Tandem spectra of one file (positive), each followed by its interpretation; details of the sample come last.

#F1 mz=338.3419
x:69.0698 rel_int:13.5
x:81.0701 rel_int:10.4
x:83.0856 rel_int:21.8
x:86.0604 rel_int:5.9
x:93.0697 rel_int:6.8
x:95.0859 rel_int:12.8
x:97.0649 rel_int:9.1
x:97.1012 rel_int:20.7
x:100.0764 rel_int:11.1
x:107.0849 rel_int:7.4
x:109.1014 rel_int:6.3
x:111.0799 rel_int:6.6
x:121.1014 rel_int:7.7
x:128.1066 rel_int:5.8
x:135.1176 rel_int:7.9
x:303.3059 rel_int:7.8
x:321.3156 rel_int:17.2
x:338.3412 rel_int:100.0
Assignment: [M+H]+ of FA 22:1 amide, C22H43NO; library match, given at the level the spectrum supports. Class: fatty acid amide. Retention 1303 s.
Peak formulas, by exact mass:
69.0698 C5H9+
81.0701 C6H9+
83.0856 C6H11+
86.0604 C4H8NO+
93.0697 C7H9+
95.0859 C7H11+
97.0649 C6H9O+
97.1012 C7H13+
100.0764 C5H10NO+
107.0849 C8H11+
109.1014 C8H13+
111.0799 C7H11O+
121.1014 C9H13+
128.1066 C7H14NO+
135.1176 C10H15+
303.3059 C22H39+ (H2O + NH3 lost)
321.3156 C22H41O+ (NH3 lost)
338.3412 precursor

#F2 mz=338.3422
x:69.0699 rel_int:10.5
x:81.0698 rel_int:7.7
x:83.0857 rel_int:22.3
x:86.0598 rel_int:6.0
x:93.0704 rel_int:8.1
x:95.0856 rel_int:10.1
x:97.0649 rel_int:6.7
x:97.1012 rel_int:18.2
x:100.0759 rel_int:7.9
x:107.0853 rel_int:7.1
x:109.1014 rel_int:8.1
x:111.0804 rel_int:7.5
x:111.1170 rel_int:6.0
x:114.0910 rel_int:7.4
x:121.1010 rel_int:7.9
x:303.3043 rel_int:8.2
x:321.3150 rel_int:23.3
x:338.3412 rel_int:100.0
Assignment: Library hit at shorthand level: FA 22:1 amide | C22H43NO | [M+H]+. Class: fatty acid amide. Retention 1199 s.
Peak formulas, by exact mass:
69.0699 C5H9+
81.0698 C6H9+
83.0857 C6H11+
86.0598 C4H8NO+
93.0704 C7H9+
95.0856 C7H11+
97.0649 C6H9O+
97.1012 C7H13+
100.0759 C5H10NO+
107.0853 C8H11+
109.1014 C8H13+
111.0804 C7H11O+
111.1170 C8H15+
114.0910 C6H12NO+
121.1010 C9H13+
303.3043 C22H39+ (H2O + NH3 lost)
321.3150 C22H41O+ (NH3 lost)
338.3412 precursor

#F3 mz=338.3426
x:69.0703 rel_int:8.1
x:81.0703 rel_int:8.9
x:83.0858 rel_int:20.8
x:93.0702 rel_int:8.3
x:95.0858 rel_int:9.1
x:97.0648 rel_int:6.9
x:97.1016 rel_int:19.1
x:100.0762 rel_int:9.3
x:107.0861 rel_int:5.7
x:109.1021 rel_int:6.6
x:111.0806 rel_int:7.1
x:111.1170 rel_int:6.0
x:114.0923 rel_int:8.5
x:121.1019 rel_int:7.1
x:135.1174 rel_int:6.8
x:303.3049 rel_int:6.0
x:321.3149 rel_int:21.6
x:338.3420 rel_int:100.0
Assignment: Ion C22H44NO+, likely [M+H]+ of C22H43NO; structure open. Likely class: Fatty Acyls. (p = 0.96). Retention 1137 s.
Peak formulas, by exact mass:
69.0703 C5H9+
81.0703 C6H9+
83.0858 C6H11+
93.0702 C7H9+
95.0858 C7H11+
97.0648 C6H9O+
97.1016 C7H13+
100.0762 C5H10NO+
107.0861 C8H11+
109.1021 C8H13+
111.0806 C7H11O+
111.1170 C8H15+
114.0923 C6H12NO+
121.1019 C9H13+
135.1174 C10H15+
303.3049 C22H39+ (H2O + NH3 lost)
321.3149 C22H41O+ (NH3 lost)
338.3420 precursor

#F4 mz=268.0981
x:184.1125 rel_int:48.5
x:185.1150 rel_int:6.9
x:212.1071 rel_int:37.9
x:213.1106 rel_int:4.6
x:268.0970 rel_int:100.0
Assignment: The ion is C16H14NO3+. Likely class: Coumarins and derivatives. (p = 0.96). Retention 585 s.
Peak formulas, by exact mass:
184.1125 C13H14N+ (C3O3 lost)
212.1071 C14H14NO+ (C2O2 lost)
268.0970 precursor
Chance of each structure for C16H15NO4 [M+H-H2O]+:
Coumarin 343, O=C(O)c1cc2cc3c4c(c2oc1=O)CCCN4CCC3 30%
none of these 70%

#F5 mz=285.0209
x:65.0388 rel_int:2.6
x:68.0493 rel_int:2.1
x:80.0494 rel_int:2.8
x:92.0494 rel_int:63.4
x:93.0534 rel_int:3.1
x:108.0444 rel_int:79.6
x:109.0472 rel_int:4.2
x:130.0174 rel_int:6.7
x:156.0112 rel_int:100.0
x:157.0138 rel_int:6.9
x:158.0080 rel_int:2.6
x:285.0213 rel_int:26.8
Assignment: Putatively Sulfachloropyridazine (C10H9ClN4O2S, [M+H]+): Nc1ccc(S(=O)(=O)Nc2ccc(Cl)nn2)cc1. Compound class: Benzene and substituted derivatives. Retention 251 s.
Peak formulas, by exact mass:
65.0388 C5H5+
80.0494 C5H6N+
92.0494 C6H6N+ from *c1ccc(N)cc1
108.0444 C6H6NO+
130.0174 C4H5ClN3+ from *Nc1ccc(Cl)nn1
156.0112 C6H6NO2S+ from *S(=O)(=O)c1ccc(N)cc1
285.0213 precursor

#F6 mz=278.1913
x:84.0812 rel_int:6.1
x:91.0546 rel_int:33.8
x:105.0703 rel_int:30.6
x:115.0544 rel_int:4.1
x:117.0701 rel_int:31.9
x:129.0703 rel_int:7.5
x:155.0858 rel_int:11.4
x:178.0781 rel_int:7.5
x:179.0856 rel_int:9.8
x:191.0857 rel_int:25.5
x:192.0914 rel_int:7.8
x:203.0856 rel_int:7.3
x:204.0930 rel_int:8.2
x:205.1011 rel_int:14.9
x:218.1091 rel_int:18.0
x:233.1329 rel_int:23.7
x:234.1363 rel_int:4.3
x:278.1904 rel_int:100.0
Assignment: C20H23N, seen as [M+H]+. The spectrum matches Amitriptyline, C1Cc2ccccc2C(=CCCN(C)C)c2ccccc21 (MSI level 2). (Benzenoids / Dibenzocycloheptenes). Retention 482 s.
Peak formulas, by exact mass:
84.0812 C5H10N+
91.0546 C7H7+ benzyl/tropylium
105.0703 C8H9+
115.0544 C9H7+
117.0701 C9H9+
129.0703 C10H9+
155.0858 C12H11+
179.0856 C14H11+ (C6H13N lost)
191.0857 C15H11+ (C5H13N lost)
205.1011 C16H13+ from *C=C1c2ccccc2CCc2ccccc21
233.1329 C18H17+ (C2H7N lost)
278.1904 precursor

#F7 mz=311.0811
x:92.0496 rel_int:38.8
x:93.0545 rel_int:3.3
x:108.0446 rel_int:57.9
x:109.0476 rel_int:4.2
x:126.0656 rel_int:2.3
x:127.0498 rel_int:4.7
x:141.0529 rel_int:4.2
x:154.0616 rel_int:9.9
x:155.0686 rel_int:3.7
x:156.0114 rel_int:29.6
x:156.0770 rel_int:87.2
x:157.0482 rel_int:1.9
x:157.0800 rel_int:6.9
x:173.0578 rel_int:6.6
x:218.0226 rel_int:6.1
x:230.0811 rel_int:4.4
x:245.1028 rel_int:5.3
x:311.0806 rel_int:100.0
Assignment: C12H14N4O4S, seen as [M+H]+. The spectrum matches Sulfadimethoxine, COc1cc(NS(=O)(=O)c2ccc(N)cc2)nc(OC)n1 (MSI level 2). Alternative with the same formula: Sulfadoxine (COc1ncnc(NS(=O)(=O)c2ccc(N)cc2)c1OC). Retention 374 s.
Peak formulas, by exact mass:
92.0496 C6H6N+
108.0446 C6H6NO+
126.0656 C5H8N3O+
127.0498 C5H7N2O2+
154.0616 C6H8N3O2+
156.0114 C6H6NO2S+
156.0770 C6H10N3O2+
218.0226 C6H8N3O4S+ (C6H7N lost)
245.1028 C12H13N4O2+ (H2O2S lost)
311.0806 precursor

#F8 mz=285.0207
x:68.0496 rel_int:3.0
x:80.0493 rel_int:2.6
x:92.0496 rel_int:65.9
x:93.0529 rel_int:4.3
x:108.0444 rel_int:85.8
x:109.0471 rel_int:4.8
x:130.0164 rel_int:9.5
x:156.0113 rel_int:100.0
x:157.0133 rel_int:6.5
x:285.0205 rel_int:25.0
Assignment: C10H9ClN4O2S, seen as [M+H]+. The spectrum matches Sulfachloropyridazine, Nc1ccc(S(=O)(=O)Nc2ccc(Cl)nn2)cc1 (MSI level 2). Retention 266 s.
Peak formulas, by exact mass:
80.0493 C5H6N+
92.0496 C6H6N+ from *c1ccc(N)cc1
108.0444 C6H6NO+
130.0164 C4H5ClN3+ from *Nc1ccc(Cl)nn1
156.0113 C6H6NO2S+ from *S(=O)(=O)c1ccc(N)cc1
285.0205 precursor

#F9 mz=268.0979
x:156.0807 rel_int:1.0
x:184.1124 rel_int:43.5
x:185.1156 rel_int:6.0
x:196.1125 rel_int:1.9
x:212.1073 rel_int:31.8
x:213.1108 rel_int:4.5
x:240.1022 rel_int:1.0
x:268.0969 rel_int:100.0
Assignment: The ion is C16H14NO3+. Likely class: Coumarins and derivatives. (p = 0.99). Retention 570 s.
Peak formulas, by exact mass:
184.1124 C13H14N+ (C3O3 lost)
196.1125 C14H14N+ (C2O3 lost)
212.1073 C14H14NO+ (C2O2 lost)
268.0969 precursor
Chance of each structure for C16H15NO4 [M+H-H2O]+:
Coumarin 343, O=C(O)c1cc2cc3c4c(c2oc1=O)CCCN4CCC3 30%
none of these 70%

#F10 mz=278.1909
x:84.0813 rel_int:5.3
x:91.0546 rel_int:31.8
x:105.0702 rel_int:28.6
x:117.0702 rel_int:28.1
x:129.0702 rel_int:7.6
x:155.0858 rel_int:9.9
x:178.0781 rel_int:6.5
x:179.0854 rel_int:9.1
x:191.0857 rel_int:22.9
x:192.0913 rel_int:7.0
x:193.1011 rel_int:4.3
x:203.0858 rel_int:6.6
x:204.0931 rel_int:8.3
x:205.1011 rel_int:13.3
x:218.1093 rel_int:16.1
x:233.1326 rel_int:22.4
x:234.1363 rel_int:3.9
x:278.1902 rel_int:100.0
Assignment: Amitriptyline, C20H23N, [M+H]+, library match (level 2). SMILES CN(C)CCC=C1c2ccccc2CCc2ccccc21. Retention 468 s.
Peak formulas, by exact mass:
84.0813 C5H10N+
91.0546 C7H7+ benzyl/tropylium
105.0702 C8H9+
117.0702 C9H9+
129.0702 C10H9+
155.0858 C12H11+
179.0854 C14H11+ (C6H13N lost)
191.0857 C15H11+ (C5H13N lost)
193.1011 C15H13+ (C5H11N lost)
205.1011 C16H13+ from *C=C1c2ccccc2CCc2ccccc21
233.1326 C18H17+ (C2H7N lost)
278.1902 precursor

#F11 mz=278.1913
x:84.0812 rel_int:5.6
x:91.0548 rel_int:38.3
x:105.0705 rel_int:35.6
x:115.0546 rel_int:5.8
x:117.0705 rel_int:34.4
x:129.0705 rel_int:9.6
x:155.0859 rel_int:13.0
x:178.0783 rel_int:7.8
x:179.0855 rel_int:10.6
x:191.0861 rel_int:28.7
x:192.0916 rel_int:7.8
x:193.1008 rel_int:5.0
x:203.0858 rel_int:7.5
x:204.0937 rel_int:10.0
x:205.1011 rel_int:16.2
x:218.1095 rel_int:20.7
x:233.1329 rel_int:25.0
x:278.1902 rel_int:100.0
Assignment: Putatively Amitriptyline (C20H23N, [M+H]+): C(CC=C1c2ccccc2CCc2ccccc21)N(C)C Regioisomers cannot be ruled out by MS2. Retention 483 s.
Peak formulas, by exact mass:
84.0812 C5H10N+
91.0548 C7H7+ benzyl/tropylium
105.0705 C8H9+
115.0546 C9H7+
117.0705 C9H9+
129.0705 C10H9+
155.0859 C12H11+
179.0855 C14H11+ (C6H13N lost)
191.0861 C15H11+ (C5H13N lost)
193.1008 C15H13+ (C5H11N lost)
205.1011 C16H13+ from *C=C1c2ccccc2CCc2ccccc21
233.1329 C18H17+ (C2H7N lost)
278.1902 precursor

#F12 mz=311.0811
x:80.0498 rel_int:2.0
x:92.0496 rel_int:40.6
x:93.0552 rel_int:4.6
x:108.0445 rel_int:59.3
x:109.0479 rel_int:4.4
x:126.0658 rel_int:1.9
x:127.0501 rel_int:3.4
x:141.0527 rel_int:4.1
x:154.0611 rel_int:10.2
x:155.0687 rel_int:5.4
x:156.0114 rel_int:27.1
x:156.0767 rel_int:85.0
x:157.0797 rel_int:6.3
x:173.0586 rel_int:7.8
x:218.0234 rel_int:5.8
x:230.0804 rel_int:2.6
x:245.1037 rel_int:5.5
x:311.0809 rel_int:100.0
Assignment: C12H14N4O4S, seen as [M+H]+. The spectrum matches Sulfadimethoxine, COc1cc(NS(=O)(=O)c2ccc(N)cc2)nc(OC)n1 (MSI level 2). Could also be Sulfadoxine (COc1ncnc(NS(=O)(=O)c2ccc(N)cc2)c1OC). Retention 373 s.
Peak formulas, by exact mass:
80.0498 C5H6N+
92.0496 C6H6N+
108.0445 C6H6NO+
126.0658 C5H8N3O+
127.0501 C5H7N2O2+
154.0611 C6H8N3O2+
156.0114 C6H6NO2S+
156.0767 C6H10N3O2+
218.0234 C6H8N3O4S+ (C6H7N lost)
245.1037 C12H13N4O2+ (H2O2S lost)
311.0809 precursor

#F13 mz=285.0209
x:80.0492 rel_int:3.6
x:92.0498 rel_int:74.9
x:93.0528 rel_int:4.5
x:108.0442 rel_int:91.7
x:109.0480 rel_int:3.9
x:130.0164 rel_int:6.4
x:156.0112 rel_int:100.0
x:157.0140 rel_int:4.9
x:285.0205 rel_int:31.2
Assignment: C10H9ClN4O2S, seen as [M+H]+. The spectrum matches Sulfachloropyridazine, c1(Cl)ccc(NS(=O)(=O)c2ccc(N)cc2)nn1 (MSI level 2). Belongs to Benzenoids > Benzene and substituted derivatives. Retention 267 s.
Peak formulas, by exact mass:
80.0492 C5H6N+
92.0498 C6H6N+ from *c1ccc(N)cc1
108.0442 C6H6NO+
130.0164 C4H5ClN3+ from *Nc1ccc(Cl)nn1
156.0112 C6H6NO2S+ from *S(=O)(=O)c1ccc(N)cc1
285.0205 precursor

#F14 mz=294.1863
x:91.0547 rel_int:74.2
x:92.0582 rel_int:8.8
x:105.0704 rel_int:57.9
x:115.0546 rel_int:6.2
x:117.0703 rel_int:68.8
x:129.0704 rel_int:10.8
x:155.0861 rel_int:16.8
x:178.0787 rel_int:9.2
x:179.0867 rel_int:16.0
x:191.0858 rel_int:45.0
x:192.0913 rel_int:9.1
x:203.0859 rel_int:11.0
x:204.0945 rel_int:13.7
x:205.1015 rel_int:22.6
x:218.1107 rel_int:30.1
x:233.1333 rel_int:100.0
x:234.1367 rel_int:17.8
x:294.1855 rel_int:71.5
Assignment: The ion is C20H24NO+. (p = 1.00). Retention 489 s.
Peak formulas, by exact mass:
91.0547 C7H7+
105.0704 C8H9+
115.0546 C9H7+
117.0703 C9H9+
129.0704 C10H9+
155.0861 C12H11+
179.0867 C14H11+
191.0858 C15H11+
205.1015 C16H13+ (C4H11NO lost)
233.1333 C18H17+ (C2H7NO lost)
294.1855 precursor

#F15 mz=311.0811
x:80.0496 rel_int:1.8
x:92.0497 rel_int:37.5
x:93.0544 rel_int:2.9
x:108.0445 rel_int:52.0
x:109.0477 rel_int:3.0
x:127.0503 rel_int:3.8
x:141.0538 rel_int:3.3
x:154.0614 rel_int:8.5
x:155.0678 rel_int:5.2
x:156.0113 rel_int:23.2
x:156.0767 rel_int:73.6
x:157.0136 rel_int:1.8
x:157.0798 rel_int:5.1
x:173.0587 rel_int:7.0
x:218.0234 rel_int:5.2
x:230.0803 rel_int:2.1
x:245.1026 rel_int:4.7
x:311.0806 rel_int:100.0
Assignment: [M+H]+ of Sulfadimethoxine (C12H14N4O4S); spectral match. COc1cc(NS(=O)(=O)c2ccc(N)cc2)nc(OC)n1 The spectrum does not separate it from Sulfadoxine (COc1ncnc(NS(=O)(=O)c2ccc(N)cc2)c1OC). Retention 358 s.
Peak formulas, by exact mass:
80.0496 C5H6N+
92.0497 C6H6N+
108.0445 C6H6NO+
127.0503 C5H7N2O2+
141.0538 C7H9O3+
154.0614 C6H8N3O2+
156.0113 C6H6NO2S+
156.0767 C6H10N3O2+
218.0234 C6H8N3O4S+ (C6H7N lost)
245.1026 C12H13N4O2+ (H2O2S lost)
311.0806 precursor

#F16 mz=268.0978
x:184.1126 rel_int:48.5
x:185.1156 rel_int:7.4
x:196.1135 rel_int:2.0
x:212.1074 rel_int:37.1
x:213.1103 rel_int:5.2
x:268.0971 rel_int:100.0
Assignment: The ion is C16H14NO3+. Likely class: Coumarins and derivatives. (p = 0.99). Retention 583 s.
Peak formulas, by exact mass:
184.1126 C13H14N+ (C3O3 lost)
196.1135 C14H14N+ (C2O3 lost)
212.1074 C14H14NO+ (C2O2 lost)
268.0971 precursor
Chance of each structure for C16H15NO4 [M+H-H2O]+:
Coumarin 343, O=C(O)c1cc2cc3c4c(c2oc1=O)CCCN4CCC3 30%
none of these 70%

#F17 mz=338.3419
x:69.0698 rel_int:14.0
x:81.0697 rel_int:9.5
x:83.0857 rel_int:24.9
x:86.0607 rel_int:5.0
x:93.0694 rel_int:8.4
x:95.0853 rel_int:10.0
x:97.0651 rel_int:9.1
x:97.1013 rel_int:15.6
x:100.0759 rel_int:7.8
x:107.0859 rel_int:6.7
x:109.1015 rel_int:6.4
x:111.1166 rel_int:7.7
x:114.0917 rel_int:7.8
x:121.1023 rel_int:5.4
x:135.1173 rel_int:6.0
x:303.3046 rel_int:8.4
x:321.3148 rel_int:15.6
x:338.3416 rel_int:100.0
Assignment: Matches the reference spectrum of FA 22:1 amide: C22H43NO, ion [M+H]+. Retention 1214 s.
Peak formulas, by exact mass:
69.0698 C5H9+
81.0697 C6H9+
83.0857 C6H11+
86.0607 C4H8NO+
93.0694 C7H9+
95.0853 C7H11+
97.0651 C6H9O+
97.1013 C7H13+
100.0759 C5H10NO+
107.0859 C8H11+
109.1015 C8H13+
111.1166 C8H15+
114.0917 C6H12NO+
121.1023 C9H13+
135.1173 C10H15+
303.3046 C22H39+ (H2O + NH3 lost)
321.3148 C22H41O+ (NH3 lost)
338.3416 precursor

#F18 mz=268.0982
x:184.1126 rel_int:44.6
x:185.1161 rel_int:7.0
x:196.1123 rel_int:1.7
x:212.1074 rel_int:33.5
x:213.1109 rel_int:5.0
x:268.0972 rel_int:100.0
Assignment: The ion is C16H14NO3+. Likely class: Coumarins and derivatives. (p = 0.96). Retention 569 s.
Peak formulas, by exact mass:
184.1126 C13H14N+ (C3O3 lost)
212.1074 C14H14NO+ (C2O2 lost)
268.0972 precursor
Chance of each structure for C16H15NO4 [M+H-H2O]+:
Coumarin 343, O=C(O)c1cc2cc3c4c(c2oc1=O)CCCN4CCC3 30%
none of these 70%

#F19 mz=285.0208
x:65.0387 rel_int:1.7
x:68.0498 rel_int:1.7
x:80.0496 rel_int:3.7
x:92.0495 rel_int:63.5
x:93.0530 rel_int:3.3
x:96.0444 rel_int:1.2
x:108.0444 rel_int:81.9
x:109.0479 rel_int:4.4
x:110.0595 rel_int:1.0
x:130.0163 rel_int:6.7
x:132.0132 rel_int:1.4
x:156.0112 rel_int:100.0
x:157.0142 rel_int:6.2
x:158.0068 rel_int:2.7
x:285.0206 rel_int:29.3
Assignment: Neutral formula C10H9ClN4O2S ([M+H]+); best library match Sulfachloropyridazine, SMILES c1cc(N)ccc1S(=O)(=O)Nc1ccc(Cl)nn1. Compound class: Benzene and substituted derivatives. Retention 252 s.
Peak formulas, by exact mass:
65.0387 C5H5+
80.0496 C5H6N+
92.0495 C6H6N+ from *c1ccc(N)cc1
108.0444 C6H6NO+
110.0595 C6H8NO+
130.0163 C4H5ClN3+ from *Nc1ccc(Cl)nn1
156.0112 C6H6NO2S+ from *S(=O)(=O)c1ccc(N)cc1
285.0206 precursor

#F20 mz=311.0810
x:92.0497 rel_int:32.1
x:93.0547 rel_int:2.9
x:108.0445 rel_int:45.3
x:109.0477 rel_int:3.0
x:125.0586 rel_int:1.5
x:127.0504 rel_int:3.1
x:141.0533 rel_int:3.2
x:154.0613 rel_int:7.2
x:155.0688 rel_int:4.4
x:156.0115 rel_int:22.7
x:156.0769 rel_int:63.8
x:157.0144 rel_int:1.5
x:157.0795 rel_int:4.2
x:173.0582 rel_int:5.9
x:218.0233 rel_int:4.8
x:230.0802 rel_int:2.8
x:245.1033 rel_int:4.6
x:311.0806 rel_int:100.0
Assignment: Neutral formula C12H14N4O4S ([M+H]+); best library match Sulfadimethoxine, SMILES COc1cc(NS(=O)(=O)c2ccc(N)cc2)nc(OC)n1. Ambiguous: Sulfadoxine (COc1ncnc(NS(=O)(=O)c2ccc(N)cc2)c1OC) fits too. Retention 359 s.
Peak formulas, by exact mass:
92.0497 C6H6N+
108.0445 C6H6NO+
127.0504 C5H7N2O2+
154.0613 C6H8N3O2+
156.0115 C6H6NO2S+
156.0769 C6H10N3O2+
218.0233 C6H8N3O4S+ (C6H7N lost)
245.1033 C12H13N4O2+ (H2O2S lost)
311.0806 precursor

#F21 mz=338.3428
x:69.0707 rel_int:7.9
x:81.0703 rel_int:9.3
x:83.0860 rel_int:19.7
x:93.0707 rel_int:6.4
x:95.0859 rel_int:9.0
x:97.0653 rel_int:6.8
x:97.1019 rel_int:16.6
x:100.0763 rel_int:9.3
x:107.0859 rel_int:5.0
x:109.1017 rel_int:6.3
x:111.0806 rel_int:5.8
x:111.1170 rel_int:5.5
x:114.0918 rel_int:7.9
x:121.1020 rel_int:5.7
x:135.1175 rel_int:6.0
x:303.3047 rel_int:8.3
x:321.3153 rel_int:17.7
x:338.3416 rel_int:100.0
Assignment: Ion C22H44NO+, likely [M+H]+ of C22H43NO; structure open. Likely class: Fatty Acyls. (p = 0.97). Retention 1092 s.
Peak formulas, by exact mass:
69.0707 C5H9+
81.0703 C6H9+
83.0860 C6H11+
93.0707 C7H9+
95.0859 C7H11+
97.0653 C6H9O+
97.1019 C7H13+
100.0763 C5H10NO+
107.0859 C8H11+
109.1017 C8H13+
111.0806 C7H11O+
111.1170 C8H15+
114.0918 C6H12NO+
121.1020 C9H13+
135.1175 C10H15+
303.3047 C22H39+ (H2O + NH3 lost)
321.3153 C22H41O+ (NH3 lost)
338.3416 precursor

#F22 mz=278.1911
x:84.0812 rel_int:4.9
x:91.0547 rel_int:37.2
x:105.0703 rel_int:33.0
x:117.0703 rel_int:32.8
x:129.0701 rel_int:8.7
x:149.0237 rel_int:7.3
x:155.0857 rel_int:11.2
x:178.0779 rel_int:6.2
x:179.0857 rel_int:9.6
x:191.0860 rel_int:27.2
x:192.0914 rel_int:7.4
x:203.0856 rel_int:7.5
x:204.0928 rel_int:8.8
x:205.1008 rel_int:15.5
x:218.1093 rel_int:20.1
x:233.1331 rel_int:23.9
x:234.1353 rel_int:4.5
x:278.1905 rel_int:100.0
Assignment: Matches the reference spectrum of Amitriptyline. Formula C20H23N, ion [M+H]+, structure c1ccc2c(c1)C(=CCCN(C)C)c1ccccc1CC2. Retention 485 s.
Peak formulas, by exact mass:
84.0812 C5H10N+
91.0547 C7H7+ benzyl/tropylium
105.0703 C8H9+
117.0703 C9H9+
129.0701 C10H9+
155.0857 C12H11+
179.0857 C14H11+ (C6H13N lost)
191.0860 C15H11+ (C5H13N lost)
205.1008 C16H13+ from *C=C1c2ccccc2CCc2ccccc21
233.1331 C18H17+ (C2H7N lost)
278.1905 precursor

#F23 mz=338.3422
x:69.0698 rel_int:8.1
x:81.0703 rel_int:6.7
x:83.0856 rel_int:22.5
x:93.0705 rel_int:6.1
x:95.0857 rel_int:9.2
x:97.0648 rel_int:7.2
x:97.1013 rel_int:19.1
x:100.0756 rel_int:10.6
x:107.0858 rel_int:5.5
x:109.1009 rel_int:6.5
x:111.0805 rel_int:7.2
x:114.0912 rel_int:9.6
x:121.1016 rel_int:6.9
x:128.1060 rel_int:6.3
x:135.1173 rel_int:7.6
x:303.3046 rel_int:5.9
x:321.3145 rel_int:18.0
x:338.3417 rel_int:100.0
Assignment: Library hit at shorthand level: FA 22:1 amide | C22H43NO | [M+H]+. Double-bond position and branching are not determined. Compound class: fatty acid amide. Retention 1213 s.
Peak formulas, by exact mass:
69.0698 C5H9+
81.0703 C6H9+
83.0856 C6H11+
93.0705 C7H9+
95.0857 C7H11+
97.0648 C6H9O+
97.1013 C7H13+
100.0756 C5H10NO+
107.0858 C8H11+
109.1009 C8H13+
111.0805 C7H11O+
114.0912 C6H12NO+
121.1016 C9H13+
128.1060 C7H14NO+
135.1173 C10H15+
303.3046 C22H39+ (H2O + NH3 lost)
321.3145 C22H41O+ (NH3 lost)
338.3417 precursor

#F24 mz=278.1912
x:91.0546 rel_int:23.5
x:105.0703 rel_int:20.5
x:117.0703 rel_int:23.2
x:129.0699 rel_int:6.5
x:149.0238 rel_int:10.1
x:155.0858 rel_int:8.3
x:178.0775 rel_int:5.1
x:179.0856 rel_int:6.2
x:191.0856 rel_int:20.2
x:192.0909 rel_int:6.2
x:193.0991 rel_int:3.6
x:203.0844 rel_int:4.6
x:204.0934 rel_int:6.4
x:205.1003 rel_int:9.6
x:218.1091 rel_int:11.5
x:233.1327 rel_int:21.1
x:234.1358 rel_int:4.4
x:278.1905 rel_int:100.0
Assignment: The ion is C20H24N+. Likely class: Dibenzocycloheptenes. (p = 1.00). Retention 467 s.
Peak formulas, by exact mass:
91.0546 C7H7+
105.0703 C8H9+
117.0703 C9H9+
129.0699 C10H9+
155.0858 C12H11+
179.0856 C14H11+ (C6H13N lost)
191.0856 C15H11+ (C5H13N lost)
205.1003 C16H13+ (C4H11N lost)
233.1327 C18H17+ (C2H7N lost)
278.1905 precursor

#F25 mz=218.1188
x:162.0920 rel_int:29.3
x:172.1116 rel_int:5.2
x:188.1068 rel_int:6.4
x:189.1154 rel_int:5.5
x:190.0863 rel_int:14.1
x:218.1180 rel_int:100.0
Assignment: Ion C13H16NO2+, likely [M+H]+ of C13H15NO2; structure open. (p = 0.95). Retention 568 s.
Peak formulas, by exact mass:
162.0920 C10H12NO+ (C3H4O lost)
172.1116 C12H14N+ (CH2O2 lost)
188.1068 C12H14NO+ (CH2O lost)
190.0863 C11H12NO2+ (C2H4 lost)
218.1180 precursor
Chance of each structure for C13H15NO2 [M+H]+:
O=Cc1cc2c3c(c1O)CCCN3CCC2 36%
O=CC1CCN2CCCc3c(O)ccc1c32 3%
none of these 61%

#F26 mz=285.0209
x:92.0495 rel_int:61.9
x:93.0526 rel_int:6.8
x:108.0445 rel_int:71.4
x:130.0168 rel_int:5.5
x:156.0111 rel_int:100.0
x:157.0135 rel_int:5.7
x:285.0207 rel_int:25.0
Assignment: C10H9ClN4O2S, seen as [M+H]+; assigned to Sulfachloropyridazine, Nc1ccc(S(=O)(=O)Nc2ccc(Cl)nn2)cc1. Likely class: Benzene and substituted derivatives. (p = 0.91). Retention 269 s.
Peak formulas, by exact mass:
92.0495 C6H6N+ from *c1ccc(N)cc1
108.0445 C6H6NO+
130.0168 C4H5ClN3+ from *Nc1ccc(Cl)nn1
156.0111 C6H6NO2S+ from *S(=O)(=O)c1ccc(N)cc1
285.0207 precursor
Chance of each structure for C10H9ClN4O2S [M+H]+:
Sulfachloropyridazine, Nc1ccc(S(=O)(=O)Nc2ccc(Cl)nn2)cc1 91%
Sulfaclozine, Nc1ccc(S(=O)(=O)Nc2cncc(Cl)n2)cc1 4%
none of these 5%

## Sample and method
MS platform: impact II
Method: positive mode, impact II
Run type: standard
Project: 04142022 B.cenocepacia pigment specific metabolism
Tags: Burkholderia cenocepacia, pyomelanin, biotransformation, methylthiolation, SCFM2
